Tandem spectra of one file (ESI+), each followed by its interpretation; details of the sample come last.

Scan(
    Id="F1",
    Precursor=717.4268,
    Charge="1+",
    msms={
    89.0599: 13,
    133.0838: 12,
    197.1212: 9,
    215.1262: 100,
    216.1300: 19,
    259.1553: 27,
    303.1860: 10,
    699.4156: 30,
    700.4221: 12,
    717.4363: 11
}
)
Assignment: Likely formula C33H64O16 ([M+H]+, ion C33H65O16+). tR 240 s.
Ranked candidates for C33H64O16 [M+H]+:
- O=C(O)CCCCCCCC(=O)OCCOCCOCCOCCOCCOCCOCCOCCOCCOCCOCCOCCO (in silico) 0.21
- none of these 0.79
Peaks:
- 699.4156 C33H63O15+ loss of H2O
- 215.1262 C11H19O4+
- 89.0599 C4H9O2+

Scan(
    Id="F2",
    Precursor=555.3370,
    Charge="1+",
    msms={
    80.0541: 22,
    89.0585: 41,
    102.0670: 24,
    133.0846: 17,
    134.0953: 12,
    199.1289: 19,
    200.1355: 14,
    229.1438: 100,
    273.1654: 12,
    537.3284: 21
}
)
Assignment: The ion is C26H51O12+. tR 245 s.
Ranked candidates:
- HO-PEG13-OH, OCCOCCOCCOCCOCCOCCOCCOCCOCCOCCOCCOCCOCCO as [M+H-2H2O]+ 0.30
- O=C(CCCCCCCCC(=O)OCCOCCOCCOCCO)OCCOCCOCCOCCO as [M+H]+ 0.04
- none of these 0.66
Peaks:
- 537.3284 C26H49O11+ loss of H2O
- 229.1438 C12H21O4+
- 89.0585 C4H9O2+

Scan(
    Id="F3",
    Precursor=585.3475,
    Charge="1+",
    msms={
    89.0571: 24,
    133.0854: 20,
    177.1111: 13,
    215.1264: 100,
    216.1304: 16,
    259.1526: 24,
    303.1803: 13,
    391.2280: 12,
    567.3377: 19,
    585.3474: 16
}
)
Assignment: Likely formula C27H52O13 ([M+H]+, ion C27H53O13+). tR 233 s.
Ranked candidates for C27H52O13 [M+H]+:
- O=C(O)CCCCCCCC(=O)OCCOCCOCCOCCOCCOCCOCCOCCOCCO (in silico) 0.17
- O=C(CCCCCCCC(=O)OCCOCCOCCOCCOCCO)OCCOCCOCCOCCO (in silico) 0.04
- none of these 0.79
Peaks:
- 585.3474 C27H53O13+ precursor
- 567.3377 C27H51O12+ loss of H2O
- 303.1803 C15H27O6+
- 259.1526 C13H23O5+
- 215.1264 C11H19O4+
- 133.0854 C6H13O3+

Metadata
Organism: Homo sapiens
MS platform: maXis
Study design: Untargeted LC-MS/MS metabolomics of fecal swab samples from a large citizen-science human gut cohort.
Clinical group: unhealthy (not otherwise specified)
Extract: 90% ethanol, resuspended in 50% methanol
Material: feces
Dataset: AmericanGut3K dataset
